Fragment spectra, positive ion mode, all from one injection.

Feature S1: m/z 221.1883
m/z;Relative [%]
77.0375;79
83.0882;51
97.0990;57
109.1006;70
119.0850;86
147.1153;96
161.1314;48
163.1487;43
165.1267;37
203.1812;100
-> Ion formula C15H25O+; adduct and structure open. Estimated probability 0.99. Retention time: 1241 s.
Assigned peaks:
- m/z 77.0375 C6H5+ loss of C9H20O
- m/z 109.1006 C8H13+ loss of C7H12O
- m/z 119.0850 C9H11+ loss of C6H14O
- m/z 147.1153 C11H15+ loss of C4H10O
- m/z 161.1314 C12H17+ loss of C3H8O
- m/z 163.1487 C12H19+ loss of C3H6O
- m/z 165.1267 C11H17O+ loss of C4H8
- m/z 203.1812 C15H23+ loss of H2O

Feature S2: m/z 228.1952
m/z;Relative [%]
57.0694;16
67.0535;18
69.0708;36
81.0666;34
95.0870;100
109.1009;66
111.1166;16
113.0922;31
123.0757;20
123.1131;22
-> Ion formula C13H26NO2+; adduct and structure open. Estimated probability 0.97. Retention time: 1325 s.
Assigned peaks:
- m/z 57.0694 C4H9+ loss of C9H17NO2
- m/z 67.0535 C5H7+ loss of C8H19NO2
- m/z 69.0708 C5H9+ loss of C8H17NO2
- m/z 95.0870 C7H11+ loss of C6H15NO2
- m/z 109.1009 C8H13+ loss of C5H13NO2
- m/z 111.1166 C8H15+ loss of C5H11NO2

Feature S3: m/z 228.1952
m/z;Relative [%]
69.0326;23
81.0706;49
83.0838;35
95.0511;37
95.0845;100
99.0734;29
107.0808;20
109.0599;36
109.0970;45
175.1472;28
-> Ion formula C13H26NO2+; adduct and structure open. Estimated probability 0.93. Retention time: 1327 s.
Assigned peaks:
- m/z 69.0326 C4H5O+ loss of C9H21NO
- m/z 81.0706 C6H9+ loss of C7H17NO2
- m/z 83.0838 C6H11+ loss of C7H15NO2
- m/z 95.0845 C7H11+ loss of C6H15NO2
- m/z 175.1472 C13H19+ loss of 2 H2O + NH3

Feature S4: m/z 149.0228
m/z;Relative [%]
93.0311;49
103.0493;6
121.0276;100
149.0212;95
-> Ion formula C8H5O3+; adduct and structure open. Estimated probability 0.95. Retention time: 1341 s.
Assigned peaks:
- m/z 121.0276 C7H5O2+ loss of CO
- m/z 149.0212 C8H5O3+ precursor

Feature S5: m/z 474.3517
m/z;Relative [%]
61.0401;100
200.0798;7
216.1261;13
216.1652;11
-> No annotation. Retention time: 1359 s.

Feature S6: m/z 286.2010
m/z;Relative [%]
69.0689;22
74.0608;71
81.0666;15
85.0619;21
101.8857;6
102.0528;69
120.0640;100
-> Ion formula C15H28NO4+; adduct and structure open. Likely class: Carboxylic acids and derivatives. Estimated probability 0.99. Retention time: 1362 s.
Assigned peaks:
- m/z 69.0689 C5H9+
- m/z 74.0608 C3H8NO+
- m/z 120.0640 C4H10NO3+ loss of C11H18O

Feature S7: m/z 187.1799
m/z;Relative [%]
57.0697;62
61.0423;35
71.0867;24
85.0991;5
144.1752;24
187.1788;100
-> C10H23N2O+; most likely C10H22N2O as [M+H]+. No structure assigned. Estimated probability 0.93. Retention time: 1375 s.
Ranked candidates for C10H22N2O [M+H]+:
- nonylurea, CCCCCCCCCNC(N)=O, p=0.30
- nonan-2-ylurea, CCCCCCCC(C)NC(N)=O, p=0.18
- 7-methyloctylurea, CC(C)CCCCCCNC(N)=O, p=0.05
- not listed, p=0.47
Assigned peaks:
- m/z 57.0697 C4H9+ loss of C6H14N2O
- m/z 71.0867 C5H11+ loss of C5H12N2O
- m/z 144.1752 C9H22N+ loss of HNCO
- m/z 187.1788 C10H23N2O+ precursor

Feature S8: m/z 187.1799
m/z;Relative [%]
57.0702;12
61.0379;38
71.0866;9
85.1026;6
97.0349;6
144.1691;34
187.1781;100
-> C10H23N2O+; most likely C10H22N2O as [M+H]+. No structure assigned. Estimated probability 0.93. Retention time: 1392 s.
Ranked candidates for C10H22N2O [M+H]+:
- 7-methyloctylurea, CC(C)CCCCCCNC(N)=O, p=0.20
- nonylurea, CCCCCCCCCNC(N)=O, p=0.05
- not listed, p=0.75
Assigned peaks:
- m/z 57.0702 C4H9+ loss of C6H14N2O
- m/z 71.0866 C5H11+ loss of C5H12N2O
- m/z 85.1026 C6H13+ loss of C4H10N2O
- m/z 187.1781 C10H23N2O+ precursor

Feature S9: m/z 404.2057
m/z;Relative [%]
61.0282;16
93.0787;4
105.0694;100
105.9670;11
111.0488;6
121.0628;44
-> C22H30NO6+; most likely C22H26O6 as [M+NH4]+. No structure assigned. Estimated probability 0.93. Retention time: 1436 s.
Ranked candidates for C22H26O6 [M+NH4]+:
- Cc1ccc(C2OC3COC(c4ccc(C)cc4)OC3C(C(O)CO)O2)cc1, p=0.44
- Cc1ccc(C2OCC(C(O)C(O)C3COC(c4ccc(C)cc4)O3)O2)cc1, p=0.09
- Cc1ccccc1C1OC2COC(c3ccccc3C)OC2C(C(O)CO)O1, p=0.04
- Cc1ccc(C2OCC(C3OC(c4ccc(C)cc4)OC3C(O)CO)O2)cc1, p=0.03
- not listed, p=0.40
Assigned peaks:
- m/z 61.0282 C2H5O2+
- m/z 105.0694 C8H9+
- m/z 121.0628 C8H9O+

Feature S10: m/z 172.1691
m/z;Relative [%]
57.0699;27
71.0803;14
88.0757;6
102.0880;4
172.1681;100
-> C10H22NO+; most likely C10H21NO as [M+H]+. No structure assigned. Estimated probability 0.92. Retention time: 1455 s.
Ranked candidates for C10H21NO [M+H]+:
- Decanamide, CCCCCCCCCC(N)=O, p=0.30
- N-pentylpentanamide, CCCCCNC(=O)CCCC, p=0.04
- not listed, p=0.66
Assigned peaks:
- m/z 57.0699 C4H9+ loss of C6H13NO
- m/z 88.0757 C4H10NO+ loss of C6H12
- m/z 172.1681 C10H22NO+ precursor

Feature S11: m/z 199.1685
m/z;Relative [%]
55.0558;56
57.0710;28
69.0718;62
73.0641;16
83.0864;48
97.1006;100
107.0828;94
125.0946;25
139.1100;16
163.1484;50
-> Ion formula C12H23O2+; adduct and structure open. Estimated probability 1.00. Retention time: 1468 s.
Ranked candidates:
- 5-Dodecanolide, CCCCCCCC1CCCC(=O)O1 as [M+H]+, p=0.30
- 3-hydroxylauric acid, CCCCCCCCCC(O)CC(=O)O as [M+H-H2O]+, p=0.03
- not listed, p=0.67
Assigned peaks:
- m/z 55.0558 C4H7+ loss of C8H16O2
- m/z 57.0710 C4H9+ loss of C8H14O2
- m/z 73.0641 C4H9O+ loss of C8H14O
- m/z 83.0864 C6H11+ loss of C6H12O2
- m/z 97.1006 C7H13+ loss of C5H10O2
- m/z 125.0946 C8H13O+ loss of C4H10O
- m/z 139.1100 C9H15O+ loss of C3H8O
- m/z 163.1484 C12H19+ loss of 2 H2O

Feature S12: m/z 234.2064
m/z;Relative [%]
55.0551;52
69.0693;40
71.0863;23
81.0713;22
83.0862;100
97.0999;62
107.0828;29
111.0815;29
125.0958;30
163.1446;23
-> Ion formula C12H28NO3+; adduct and structure open. Estimated probability 0.94. Retention time: 1472 s.
Ranked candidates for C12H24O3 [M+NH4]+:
- 3-hydroxylauric acid, CCCCCCCCCC(O)CC(=O)O, p=0.16
- not listed, p=0.84
Assigned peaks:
- m/z 55.0551 C4H7+ loss of C8H21NO3
- m/z 69.0693 C5H9+ loss of C7H19NO3
- m/z 71.0863 C5H11+ loss of C7H17NO3
- m/z 81.0713 C6H9+ loss of C6H19NO3
- m/z 83.0862 C6H11+ loss of C6H17NO3
- m/z 97.0999 C7H13+ loss of C5H15NO3
- m/z 111.0815 C7H11O+ loss of C5H17NO2
- m/z 125.0958 C8H13O+ loss of C4H15NO2

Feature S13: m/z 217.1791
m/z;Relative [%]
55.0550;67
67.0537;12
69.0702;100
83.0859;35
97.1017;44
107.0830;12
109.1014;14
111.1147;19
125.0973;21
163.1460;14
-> C12H25O3+; most likely C12H24O3 as [M+H]+. No structure assigned. Estimated probability 0.98. Retention time: 1482 s.
Assigned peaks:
- m/z 55.0550 C4H7+ loss of C8H18O3
- m/z 67.0537 C5H7+ loss of C7H18O3
- m/z 69.0702 C5H9+ loss of C7H16O3
- m/z 83.0859 C6H11+ loss of C6H14O3
- m/z 97.1017 C7H13+ loss of C5H12O3
- m/z 109.1014 C8H13+ loss of C4H12O3
- m/z 111.1147 C8H15+ loss of C4H10O3
- m/z 163.1460 C12H19+ loss of 3 H2O

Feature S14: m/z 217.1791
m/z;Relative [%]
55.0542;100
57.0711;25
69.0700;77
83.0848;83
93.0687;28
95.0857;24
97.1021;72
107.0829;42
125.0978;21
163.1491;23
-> C12H25O3+; most likely C12H24O3 as [M+H]+. No structure assigned. Estimated probability 0.98. Retention time: 1483 s.
Assigned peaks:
- m/z 55.0542 C4H7+ loss of C8H18O3
- m/z 57.0711 C4H9+ loss of C8H16O3
- m/z 69.0700 C5H9+ loss of C7H16O3
- m/z 83.0848 C6H11+ loss of C6H14O3
- m/z 93.0687 C7H9+ loss of C5H16O3
- m/z 95.0857 C7H11+ loss of C5H14O3
- m/z 97.1021 C7H13+ loss of C5H12O3
- m/z 163.1491 C12H19+ loss of 3 H2O

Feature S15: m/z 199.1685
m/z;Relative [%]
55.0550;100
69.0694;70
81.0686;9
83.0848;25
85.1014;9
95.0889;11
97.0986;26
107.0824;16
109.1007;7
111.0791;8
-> Tentative composition C12H23O2+. Another ion of the same compound would help confirm this. Estimated probability 0.76. Retention time: 1494 s.
Assigned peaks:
- m/z 55.0550 C4H7+ loss of C8H16O2
- m/z 69.0694 C5H9+ loss of C7H14O2
- m/z 81.0686 C6H9+ loss of C6H14O2
- m/z 83.0848 C6H11+ loss of C6H12O2
- m/z 85.1014 C6H13+ loss of C6H10O2
- m/z 109.1007 C8H13+ loss of C4H10O2
- m/z 111.0791 C7H11O+ loss of C5H12O

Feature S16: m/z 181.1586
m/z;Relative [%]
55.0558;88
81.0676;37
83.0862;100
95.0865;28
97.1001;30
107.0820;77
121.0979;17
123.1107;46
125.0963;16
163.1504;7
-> C12H21O+; most likely C12H20O as [M+H]+. No structure assigned. Estimated probability 0.90. Retention time: 1494 s.
Assigned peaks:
- m/z 55.0558 C4H7+ loss of C8H14O
- m/z 83.0862 C6H11+ loss of C6H10O
- m/z 95.0865 C7H11+ loss of C5H10O
- m/z 97.1001 C7H13+ loss of C5H8O
- m/z 125.0963 C8H13O+ loss of C4H8

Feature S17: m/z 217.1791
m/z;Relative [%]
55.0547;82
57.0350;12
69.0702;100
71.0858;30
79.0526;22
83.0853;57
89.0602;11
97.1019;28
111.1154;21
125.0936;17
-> C12H25O3+; most likely C12H24O3 as [M+H]+. No structure assigned. Estimated probability 0.98. Retention time: 1494 s.
Assigned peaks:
- m/z 55.0547 C4H7+ loss of C8H18O3
- m/z 57.0350 C3H5O+ loss of C9H20O2
- m/z 69.0702 C5H9+ loss of C7H16O3
- m/z 71.0858 C5H11+ loss of C7H14O3
- m/z 79.0526 C6H7+ loss of C6H18O3
- m/z 83.0853 C6H11+ loss of C6H14O3
- m/z 97.1019 C7H13+ loss of C5H12O3
- m/z 111.1154 C8H15+ loss of C4H10O3

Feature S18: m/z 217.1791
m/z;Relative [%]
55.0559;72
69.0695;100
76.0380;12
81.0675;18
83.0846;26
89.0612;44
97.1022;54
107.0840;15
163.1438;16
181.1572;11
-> C12H25O3+; most likely C12H24O3 as [M+H]+. No structure assigned. Estimated probability 0.98. Retention time: 1495 s.
Assigned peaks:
- m/z 55.0559 C4H7+ loss of C8H18O3
- m/z 69.0695 C5H9+ loss of C7H16O3
- m/z 83.0846 C6H11+ loss of C6H14O3
- m/z 97.1022 C7H13+ loss of C5H12O3
- m/z 107.0840 C8H11+ loss of C4H14O3
- m/z 181.1572 C12H21O+ loss of 2 H2O

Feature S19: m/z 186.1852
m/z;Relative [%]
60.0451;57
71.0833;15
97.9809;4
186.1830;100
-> C11H24NO+; most likely C11H23NO as [M+H]+. No structure assigned. Estimated probability 0.98. Retention time: 1496 s.
Assigned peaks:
- m/z 60.0451 C2H6NO+ loss of C9H18
- m/z 186.1830 C11H24NO+ precursor

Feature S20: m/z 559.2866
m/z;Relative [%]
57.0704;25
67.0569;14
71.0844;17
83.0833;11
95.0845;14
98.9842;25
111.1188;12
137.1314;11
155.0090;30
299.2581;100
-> C24H48O12P+; most likely C24H47O12P as [M+H]+. No structure assigned. Likely class: Glycerophospholipids. Estimated probability 0.95. Retention time: 1502 s.
Assigned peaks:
- m/z 57.0704 C4H9+
- m/z 71.0844 C5H11+
- m/z 95.0845 C7H11+
- m/z 98.9842 H4O4P+
- m/z 137.1314 C10H17+
- m/z 155.0090 C3H8O5P+
- m/z 299.2581 C18H35O3+

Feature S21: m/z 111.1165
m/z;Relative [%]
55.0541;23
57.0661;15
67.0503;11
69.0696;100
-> Ion formula C8H15+; adduct and structure open. Estimated probability 1.00. Retention time: 1505 s.
Assigned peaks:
- m/z 55.0541 C4H7+ loss of C4H8
- m/z 69.0696 C5H9+ loss of C3H6

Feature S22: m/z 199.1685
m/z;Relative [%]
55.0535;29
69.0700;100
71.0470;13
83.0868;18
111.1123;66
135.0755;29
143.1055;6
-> Ion formula C12H23O2+; adduct and structure open. Estimated probability 1.00. Retention time: 1508 s.
Ranked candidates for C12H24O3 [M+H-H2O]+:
- CC(C)C(=O)OCC(C)(C)C(O)C(C)C, p=0.16
- not listed, p=0.84
Assigned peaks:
- m/z 55.0535 C4H7+ loss of C8H16O2
- m/z 69.0700 C5H9+ loss of C7H14O2
- m/z 83.0868 C6H11+ loss of C6H12O2
- m/z 143.1055 C8H15O2+ loss of C4H8

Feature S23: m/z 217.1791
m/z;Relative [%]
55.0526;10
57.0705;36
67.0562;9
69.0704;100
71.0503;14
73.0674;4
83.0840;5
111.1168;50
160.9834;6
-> C12H25O3+; most likely C12H24O3 as [M+H]+. No structure assigned. Estimated probability 0.94. Retention time: 1508 s.
Ranked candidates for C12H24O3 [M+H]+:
- CC(C)C(=O)OCC(C)(C)C(O)C(C)C, p=0.28
- (1-hydroxy-2,2,4-trimethylpentan-3-yl) 2-methylpropanoate, CC(C)C(=O)OC(C(C)C)C(C)(C)CO, p=0.07
- 3-hydroxy-2,4,4-trimethylpentyl 2-methylpropanoate, CC(C)C(=O)OCC(C)C(O)C(C)(C)C, p=0.03
- CC(C)C(=O)OC(C(C)CO)C(C)(C)C, p=0.03
- not listed, p=0.59
Assigned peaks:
- m/z 55.0526 C4H7+ loss of C8H18O3
- m/z 57.0705 C4H9+ loss of C8H16O3
- m/z 69.0704 C5H9+ loss of C7H16O3
- m/z 71.0503 C4H7O+ loss of C8H18O2
- m/z 83.0840 C6H11+ loss of C6H14O3
- m/z 111.1168 C8H15+ loss of C4H10O3

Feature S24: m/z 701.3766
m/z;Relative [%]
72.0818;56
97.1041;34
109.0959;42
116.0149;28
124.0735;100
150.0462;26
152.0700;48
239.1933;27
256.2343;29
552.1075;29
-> Not annotated. Retention time: 1514 s.

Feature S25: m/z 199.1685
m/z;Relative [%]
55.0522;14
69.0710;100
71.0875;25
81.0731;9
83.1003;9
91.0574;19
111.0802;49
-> C12H23O2+; most likely C12H22O2 as [M+H]+. No structure assigned. Estimated probability 0.95. Retention time: 1520 s.
Ranked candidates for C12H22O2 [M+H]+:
- 5-Dodecanolide, CCCCCCCC1CCCC(=O)O1, p=0.34
- pentyl hept-4-enoate, CCC=CCCC(=O)OCCCCC, p=0.06
- 5,5-dibutyloxolan-2-one, CCCCC1(CCCC)CCC(=O)O1, p=0.05
- 1-(1-pentoxycyclopentyl)ethanone, CCCCCOC1(C(C)=O)CCCC1, p=0.03
- not listed, p=0.52
Assigned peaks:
- m/z 69.0710 C5H9+ loss of C7H14O2
- m/z 111.0802 C7H11O+ loss of C5H12O

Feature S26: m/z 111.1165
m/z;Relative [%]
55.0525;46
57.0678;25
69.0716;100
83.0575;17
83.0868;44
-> Ion formula C8H15+; adduct and structure open. Estimated probability 1.00. Retention time: 1520 s.
Assigned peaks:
- m/z 55.0525 C4H7+ loss of C4H8
- m/z 69.0716 C5H9+ loss of C3H6
- m/z 83.0868 C6H11+ loss of C2H4

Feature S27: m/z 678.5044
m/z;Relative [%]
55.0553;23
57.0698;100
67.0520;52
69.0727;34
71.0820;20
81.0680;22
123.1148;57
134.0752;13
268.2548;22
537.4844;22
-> Ion formula C36H73NO8P+; adduct and structure open. Likely class: Glycerophospholipids. Estimated probability 1.00. Retention time: 1564 s.
Assigned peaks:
- m/z 55.0553 C4H7+
- m/z 57.0698 C4H9+
- m/z 81.0680 C6H9+
- m/z 123.1148 C9H15+
- m/z 537.4844 C34H65O4+ loss of C2H8NO4P

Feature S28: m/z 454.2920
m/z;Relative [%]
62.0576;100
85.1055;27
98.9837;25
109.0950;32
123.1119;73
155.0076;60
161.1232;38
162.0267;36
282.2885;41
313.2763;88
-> Fragments are those of a lysophosphatidylethanolamine. Mass fits LPE 16:0, C21H44NO7P, as [M+H]+. Retention time: 1577 s.
Assigned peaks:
- m/z 98.9837 H4O4P+
- m/z 313.2763 C19H37O3+ loss of C2H8NO4P

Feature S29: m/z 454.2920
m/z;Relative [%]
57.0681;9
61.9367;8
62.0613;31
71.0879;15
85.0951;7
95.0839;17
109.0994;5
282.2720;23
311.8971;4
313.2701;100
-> lysophosphatidylethanolamine; LPE 16:0; C21H44NO7P; [M+H]+. The spectrum gives chain length, not branching or attachment site. Retention time: 1578 s.
Assigned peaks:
- m/z 57.0681 C4H9+
- m/z 62.0613 C2H8NO+
- m/z 95.0839 C7H11+
- m/z 109.0994 C8H13+
- m/z 313.2701 C19H37O3+ loss of C2H8NO4P

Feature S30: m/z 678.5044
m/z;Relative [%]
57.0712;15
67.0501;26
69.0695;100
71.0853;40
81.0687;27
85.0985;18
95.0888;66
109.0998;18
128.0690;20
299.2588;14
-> Ion formula C36H73NO8P+; adduct and structure open. Likely class: Glycerophospholipids. Estimated probability 0.98. Retention time: 1592 s.
Assigned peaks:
- m/z 57.0712 C4H9+
- m/z 69.0695 C5H9+
- m/z 71.0853 C5H11+
- m/z 81.0687 C6H9+
- m/z 109.0998 C8H13+
- m/z 128.0690 C6H10NO2+
- m/z 299.2588 C18H35O3+

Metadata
Organism: Streptomyces sp.
MS platform: 6530A Q-TOF LC/MS
Project: Mexican Actinobacterial Isolates
